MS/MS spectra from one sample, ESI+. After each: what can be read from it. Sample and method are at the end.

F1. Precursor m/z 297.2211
107.050 134 C7H7O+
119.086 72 C9H11+
131.086 115 C10H11+
143.086 107 C11H11+
145.102 98 C11H13+
157.101 76 C12H13+
159.081 85 C11H11O+
199.148 85 C15H19+ (loss of C6H10O)
213.164 117 C16H21+ (loss of C5H8O)
215.179 100 C16H23+ (loss of C5H6O)
227.144 200 C16H19O+ (loss of C5H10)
241.159 74 C17H21O+ (loss of C4H8)
269.227 236 C20H29+ (loss of CO)
297.222 999 C21H29O+ precursor
ID: The ion is C21H29O+. Retention time: 732 s.

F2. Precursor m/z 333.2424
95.086 250 C7H11+
109.101 225 C8H13+
119.086 144 C9H11+
121.102 210 C9H13+
123.117 143 C9H15+
135.117 204 C10H15+
137.133 152 C10H17+
145.101 144 C11H13+
191.180 895
215.180 244 C16H23+
297.222 999 C21H29O+ (loss of 2 H2O)
298.225 216
315.233 406 C21H31O2+ (loss of H2O)
333.243 227 C21H33O3+ precursor
ID: The ion is C21H33O3+. Retention time: 732 s.

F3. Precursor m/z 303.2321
81.070 113 C6H9+
95.086 189 C7H11+
107.086 87 C8H11+
109.102 163 C8H13+
111.044 187 C6H7O2+
121.101 77 C9H13+
123.117 107 C9H15+
137.133 87 C10H17+
139.076 103 C8H11O2+
167.107 97 C10H15O2+
179.107 140 C11H15O2+
285.222 246 C20H29O+ (loss of H2O)
301.217 169
303.232 999 C20H31O2+ precursor
ID: Ion C20H31O2+, likely [M+H]+ of C20H30O2; structure open. Retention time: 699 s.

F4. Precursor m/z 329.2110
95.086 49 C7H11+
107.050 48 C7H7O+
109.102 31
135.044 47 C8H7O2+
137.060 251 C8H9O2+
139.039 405 C7H7O3+
153.055 999 C8H9O3+
154.058 85
163.148 44 C12H19+
191.071 32
191.180 123
327.194 40
327.229 43
329.212 374 C21H29O3+ precursor
ID: The ion is C21H29O3+. Retention time: 700 s.

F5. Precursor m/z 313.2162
95.086 70 C7H11+
109.101 66 C8H13+
119.086 128 C9H11+
121.101 69 C9H13+
123.044 999 C7H7O2+
124.048 75
137.060 87 C8H9O2+
163.148 135 C12H19+
175.075 87 C11H11O2+
177.164 95 C13H21+
189.091 87 C12H13O2+
189.164 83 C14H21+
191.180 133
313.217 382 C21H29O2+ precursor
ID: The ion is best explained as C21H29O2+. Retention time: 742 s.

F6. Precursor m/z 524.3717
86.097 122 C5H12N+
104.107 422 C5H14NO+
125.000 113 C2H6O4P+
184.074 999 C5H15NO4P+
191.180 156
343.707 103
522.352 48
524.372 859 C26H55NO7P+ precursor
ID: [M+H]+ of LPC 18:0, C26H54NO7P (rule-based lipid annotation). Retention time: 722 s.

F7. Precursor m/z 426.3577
85.029 419 C4H5O2+
95.086 26 C7H11+
107.086 28 C8H11+
109.102 26 C8H13+
121.101 21 C9H13+
135.118 19 C10H15+
144.102 42 C7H14NO2+
191.179 26
366.241 24
367.283 27 C22H39O4+ (loss of C3H9N)
426.358 999 C25H48NO4+ precursor
ID: The ion is C25H48NO4+. Likely class: Fatty Acyls. Retention time: 729 s.

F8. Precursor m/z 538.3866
86.097 122 C5H12N+
95.086 22
104.107 519 C5H14NO+
105.111 24
125.000 118 C2H6O4P+
166.063 25
184.073 999 C5H15NO4P+
185.077 50
191.180 45
258.112 14
355.321 22
520.376 30
535.281 14
538.387 944 C27H57NO7P+ precursor
ID: lysophosphatidylcholine; LPC 19:0; C27H56NO7P; [M+H]+. The spectrum gives chain length, not branching or attachment site. Retention time: 749 s.

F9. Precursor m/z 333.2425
95.086 202 C7H11+
107.086 138 C8H11+
109.101 162 C8H13+
119.086 138 C9H11+
121.102 174 C9H13+
123.117 130 C9H15+
135.117 171 C10H15+
149.133 152 C11H17+
191.180 999
215.180 164 C16H23+
297.222 827 C21H29O+ (loss of 2 H2O)
298.225 173
315.233 282 C21H31O2+ (loss of H2O)
333.243 196 C21H33O3+ precursor
ID: The ion is C21H33O3+. Retention time: 733 s.

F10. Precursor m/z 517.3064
135.118 72 C10H15+
144.081 654 C10H10N+
145.084 57
171.092 129 C11H11N2+
191.180 508
192.183 93
251.082 97 C15H11N2O2+
275.082 84 C17H11N2O2+
293.092 161 C17H13N2O3+
308.093 65 C18H14NO4+
325.119 999 C18H17N2O4+
326.122 212
515.294 55
517.307 674 C32H41N2O4+ precursor
ID: Ion C32H41N2O4+, likely [M+H]+ of C32H40N2O4; structure open. Retention time: 715 s.

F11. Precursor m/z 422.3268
81.070 121 C6H9+
93.070 112 C7H9+
95.086 244 C7H11+
107.086 214 C8H11+
109.102 189 C8H13+
121.102 144 C9H13+
123.117 121 C9H15+
135.117 157 C10H15+
149.132 187 C11H17+
191.179 102
275.237 147 C19H31O+
390.301 999 C24H40NO3+ (loss of CH4O)
391.304 265
422.327 874 C25H44NO4+ precursor
ID: The ion is C25H44NO4+. Retention time: 760 s.

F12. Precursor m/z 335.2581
95.086 123 C7H11+
107.086 81 C8H11+
109.101 147 C8H13+
121.101 108 C9H13+
135.117 132 C10H15+
149.133 93 C11H17+
191.180 999
192.183 164
281.227 65 C21H29+ (loss of 3 H2O)
297.221 94
299.237 94 C21H31O+ (loss of 2 H2O)
315.233 58
317.248 105 C21H33O2+ (loss of H2O)
335.259 173 C21H35O3+ precursor
ID: The ion is C21H35O3+. Retention time: 742 s.

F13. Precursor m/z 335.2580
95.086 157 C7H11+
107.086 106 C8H11+
109.102 158 C8H13+
119.085 84 C9H11+
121.101 125 C9H13+
135.117 158 C10H15+
149.132 97 C11H17+
191.179 999
192.183 132
297.222 205
299.237 83 C21H31O+ (loss of 2 H2O)
315.232 85
317.248 76 C21H33O2+ (loss of H2O)
335.258 127 C21H35O3+ precursor
ID: The ion is C21H35O3+. Retention time: 738 s.

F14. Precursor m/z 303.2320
81.071 91 C6H9+
95.086 163 C7H11+
107.086 106 C8H11+
109.102 128 C8H13+
111.044 135 C6H7O2+
121.102 77 C9H13+
123.118 94 C9H15+
137.132 85 C10H17+
139.076 98 C8H11O2+
167.107 88 C10H15O2+
179.107 131 C11H15O2+
285.222 241 C20H29O+ (loss of H2O)
301.217 190
303.233 999 C20H31O2+ precursor
ID: Ion C20H31O2+, likely [M+H]+ of C20H30O2; structure open. Retention time: 701 s.

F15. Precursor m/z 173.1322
91.054 100 C7H7+ (loss of C6H10)
105.070 110 C8H9+ (loss of C5H8)
115.055 53 C9H7+ (loss of C4H10)
116.062 67 C9H8+•
119.086 58 C9H11+ (loss of C4H6)
128.062 70
129.070 133 C10H9+ (loss of C3H8)
131.086 488 C10H11+ (loss of C3H6)
132.089 59
143.085 210 C11H11+ (loss of C2H6)
144.083 65
173.133 999 C13H17+ precursor
ID: The ion is C13H17+. Retention time: 749 s.

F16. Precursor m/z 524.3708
86.097 110 C5H12N+
104.107 541 C5H14NO+
125.000 139 C2H6O4P+
166.063 43 C5H13NO3P+
184.074 999 C5H15NO4P+
185.078 58
191.179 124
343.707 70
522.350 48
524.372 876 C26H55NO7P+ precursor
ID: Fragments are those of a lysophosphatidylcholine. Mass fits LPC 18:0, C26H54NO7P, as [M+H]+. The spectrum gives chain length, not branching or attachment site. Retention time: 720 s.

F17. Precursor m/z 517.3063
95.086 59 C7H11+
135.117 89 C10H15+
144.081 676 C10H10N+
145.084 53
171.092 147 C11H11N2+
191.180 528
192.183 77
248.071 59 C16H10NO2+
251.082 139 C15H11N2O2+
275.082 93 C17H11N2O2+
293.093 201 C17H13N2O3+
325.119 999 C18H17N2O4+
326.122 181
517.307 695 C32H41N2O4+ precursor
ID: Ion C32H41N2O4+, likely [M+H]+ of C32H40N2O4; structure open. Retention time: 718 s.

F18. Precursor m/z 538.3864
86.097 134 C5H12N+
95.086 12
104.107 508 C5H14NO+
105.110 27
125.000 124 C2H6O4P+
166.063 29
184.073 999 C5H15NO4P+
185.077 57
191.179 30
258.110 17
355.322 26
519.363 15
520.374 27
538.387 735 C27H57NO7P+ precursor
ID: lysophosphatidylcholine; LPC 19:0; C27H56NO7P; [M+H]+. Retention time: 750 s.

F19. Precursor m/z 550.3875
86.097 89 C5H12N+
104.107 361 C5H14NO+
125.000 90 C2H6O4P+
184.073 999 C5H15NO4P+
185.078 55
187.123 90
191.180 106
550.388 443 C28H57NO7P+ precursor
ID: Level 3: LPC 20:1 | C28H56NO7P | [M+H]+. Retention time: 744 s.

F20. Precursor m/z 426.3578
85.029 430 C4H5O2+
91.055 21 C7H7+
95.086 30 C7H11+
107.086 24 C8H11+
109.101 23 C8H13+
121.102 26 C9H13+
135.117 20 C10H15+
144.101 26 C7H14NO2+
147.117 19 C11H15+
184.074 22
191.180 26
367.286 21 C22H39O4+ (loss of C3H9N)
424.133 25
426.358 999 C25H48NO4+ precursor
ID: CAR 18:1, C25H47NO4, [M+H]+; acylcarnitine by its class-specific fragments. Retention time: 727 s.

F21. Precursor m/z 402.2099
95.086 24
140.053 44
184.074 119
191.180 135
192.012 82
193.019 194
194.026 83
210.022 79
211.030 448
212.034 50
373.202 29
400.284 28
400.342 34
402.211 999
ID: Unknown. Retention time: 718 s.

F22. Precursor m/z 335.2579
95.086 157 C7H11+
107.086 82 C8H11+
109.102 135 C8H13+
119.086 61 C9H11+
121.101 106 C9H13+
135.117 141 C10H15+
149.132 99 C11H17+
191.180 999
192.183 135
281.227 67 C21H29+ (loss of 3 H2O)
297.222 99
299.238 81 C21H31O+ (loss of 2 H2O)
317.248 90 C21H33O2+ (loss of H2O)
335.259 164 C21H35O3+ precursor
ID: The ion is C21H35O3+. Retention time: 740 s.

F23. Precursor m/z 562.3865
86.097 109 C5H12N+
104.107 484 C5H14NO+
105.110 23
125.000 104 C2H6O4P+
166.063 26
184.073 999 C5H15NO4P+
185.077 56
191.180 15
258.111 17
373.153 18
379.322 11
544.378 16
562.387 729 C29H57NO7P+ precursor
ID: Level 3: LPC 21:2 | C29H56NO7P | [M+H]+. Retention time: 716 s.

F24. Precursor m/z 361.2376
95.086 120 C7H11+
105.070 78 C8H9+
107.086 64 C8H11+
109.101 85 C8H13+
121.102 73 C9H13+
123.117 71 C9H15+
135.118 54 C10H15+
137.023 62 C7H5O3+
169.049 87 C8H9O4+
177.092 58 C11H13O2+
191.180 54
237.112 64 C13H17O4+
343.228 179 C22H31O3+ (loss of H2O)
361.238 999 C22H33O4+ precursor
ID: The ion is C22H33O4+. Retention time: 721 s.

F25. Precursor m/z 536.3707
86.097 76 C5H12N+
104.107 236 C5H14NO+
125.000 97 C2H6O4P+
184.074 999 C5H15NO4P+
185.077 68
191.180 81
266.158 90
294.153 42
312.163 193
313.167 44
343.708 62
344.211 26
350.717 59
536.372 546 C27H55NO7P+ precursor
ID: lysophosphatidylcholine; LPC 19:1; C27H54NO7P; [M+H]+. Retention time: 687 s.

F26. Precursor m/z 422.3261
81.070 219 C6H9+
93.070 148 C7H9+
95.086 272 C7H11+
107.086 281 C8H11+
109.101 231 C8H13+
121.101 165 C9H13+
123.117 163 C9H15+
135.117 165 C10H15+
149.133 198 C11H17+
247.242 103 C18H31+
275.237 164 C19H31O+
390.301 999 C24H40NO3+ (loss of CH4O)
391.304 255
422.327 872 C25H44NO4+ precursor
ID: The ion is C25H44NO4+. Retention time: 760 s.

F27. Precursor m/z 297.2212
107.049 147 C7H7O+
119.085 79 C9H11+
131.086 84 C10H11+
143.086 94 C11H11+
145.102 78 C11H13+
157.101 76 C12H13+
159.081 78 C11H11O+
171.117 73 C13H15+
199.147 89 C15H19+ (loss of C6H10O)
213.164 107 C16H21+ (loss of C5H8O)
215.179 74 C16H23+ (loss of C5H6O)
227.143 204 C16H19O+ (loss of C5H10)
269.227 252 C20H29+ (loss of CO)
297.222 999 C21H29O+ precursor
ID: The ion is C21H29O+. Retention time: 730 s.

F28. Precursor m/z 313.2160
95.086 75 C7H11+
109.102 68 C8H13+
119.086 155 C9H11+
121.101 70 C9H13+
123.044 999 C7H7O2+
124.047 64
137.060 82 C8H9O2+
163.149 137 C12H19+
175.076 85 C11H11O2+
177.164 103 C13H21+
189.164 100 C14H21+
191.180 133
297.222 61
313.216 404 C21H29O2+ precursor
ID: Precursor ion composition C21H29O2+; no structure assigned. Retention time: 738 s.

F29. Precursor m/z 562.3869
86.097 86 C5H12N+
104.107 441 C5H14NO+
105.111 27
125.000 95 C2H6O4P+
166.063 28
184.073 999 C5H15NO4P+
185.077 48
191.180 22
258.110 17
372.146 20
373.154 64
374.158 16
544.378 20
562.388 833 C29H57NO7P+ precursor
ID: [M+H]+ of LPC 21:2, C29H56NO7P (rule-based lipid annotation). Retention time: 713 s.

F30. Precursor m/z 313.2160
95.086 64 C7H11+
119.086 132 C9H11+
121.101 54 C9H13+
123.044 999 C7H7O2+
124.048 62
137.060 96 C8H9O2+
163.148 140 C12H19+
175.076 88 C11H11O2+
177.164 85 C13H21+
189.091 78 C12H13O2+
189.164 101 C14H21+
191.180 129
243.139 55 C16H19O2+ (loss of C5H10)
313.217 395 C21H29O2+ precursor
ID: Formula only (level 4): ion C21H29O2+; adduct uncertain. Retention time: 743 s.

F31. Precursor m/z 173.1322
91.055 130 C7H7+ (loss of C6H10)
105.070 110 C8H9+ (loss of C5H8)
115.055 69 C9H7+ (loss of C4H10)
116.062 85 C9H8+•
119.086 54 C9H11+ (loss of C4H6)
128.062 101
129.070 199 C10H9+ (loss of C3H8)
131.086 521 C10H11+ (loss of C3H6)
132.089 46
143.085 201 C11H11+ (loss of C2H6)
144.091 62
145.100 57 C11H13+ (loss of C2H4)
158.108 68 C12H14+•
173.133 999 C13H17+ precursor
ID: The ion is C13H17+. Retention time: 752 s.

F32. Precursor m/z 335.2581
95.086 201 C7H11+
107.086 93 C8H11+
109.102 176 C8H13+
119.086 95 C9H11+
121.101 103 C9H13+
135.117 129 C10H15+
149.132 103 C11H17+
191.179 999
192.183 147
297.222 107
299.237 94 C21H31O+ (loss of 2 H2O)
315.233 101
317.246 97 C21H33O2+ (loss of H2O)
335.257 155 C21H35O3+ precursor
ID: The ion is C21H35O3+. Retention time: 744 s.

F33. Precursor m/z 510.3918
86.097 150 C5H12N+
104.107 938 C5H14NO+
105.111 55
125.000 231 C2H6O4P+
166.062 68 C5H13NO3P+
184.074 423 C5H15NO4P+
191.180 95
343.708 184
344.209 102
510.393 999 C26H57NO6P+ precursor
ID: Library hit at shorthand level: LPC O-18:0 | C26H56NO6P | [M+H]+. The spectrum gives chain length, not branching or attachment site. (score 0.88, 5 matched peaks). Retention time: 742 s.

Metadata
Organism: Smenospongia (sponge)
Preparation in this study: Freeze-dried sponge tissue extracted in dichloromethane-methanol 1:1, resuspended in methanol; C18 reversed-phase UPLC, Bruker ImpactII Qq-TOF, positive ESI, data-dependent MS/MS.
Sample: setting: Florida Keys; extract: dichloromethane-methanol (1:1); material: frozen sponge tissue; method: C18 reversed phase, positive ESI, Bruker ImpactII Qq-TOF
Dataset: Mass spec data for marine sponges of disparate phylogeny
Keywords: Marine sponge, Natural products
